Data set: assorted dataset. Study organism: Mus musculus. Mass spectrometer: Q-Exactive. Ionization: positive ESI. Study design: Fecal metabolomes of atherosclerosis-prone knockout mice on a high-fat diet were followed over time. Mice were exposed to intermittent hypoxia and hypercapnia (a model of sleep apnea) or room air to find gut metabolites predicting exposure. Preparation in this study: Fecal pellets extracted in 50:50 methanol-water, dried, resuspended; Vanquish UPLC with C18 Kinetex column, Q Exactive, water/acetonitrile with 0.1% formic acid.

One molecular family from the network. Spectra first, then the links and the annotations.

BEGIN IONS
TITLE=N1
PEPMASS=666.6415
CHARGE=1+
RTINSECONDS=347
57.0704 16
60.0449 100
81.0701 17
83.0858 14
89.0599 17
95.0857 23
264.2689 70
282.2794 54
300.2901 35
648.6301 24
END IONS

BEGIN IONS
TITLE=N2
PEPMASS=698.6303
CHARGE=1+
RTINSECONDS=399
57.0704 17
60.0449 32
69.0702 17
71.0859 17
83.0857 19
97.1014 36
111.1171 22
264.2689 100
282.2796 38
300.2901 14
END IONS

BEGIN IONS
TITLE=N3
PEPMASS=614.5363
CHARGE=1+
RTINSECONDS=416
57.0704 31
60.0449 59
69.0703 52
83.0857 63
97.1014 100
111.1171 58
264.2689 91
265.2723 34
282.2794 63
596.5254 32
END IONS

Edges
N1 to N2: +31.9888, +O2
N3 to N2: +84.0941, +C6H12

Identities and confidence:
N1: Likely formula C42H83NO4 ([M+H]+, ion C42H84NO4+). Class: Sphingolipids. Confidence 0.99.
N2: Ion formula probably C42H84NO6+.
N3: The ion is C36H72NO6+.
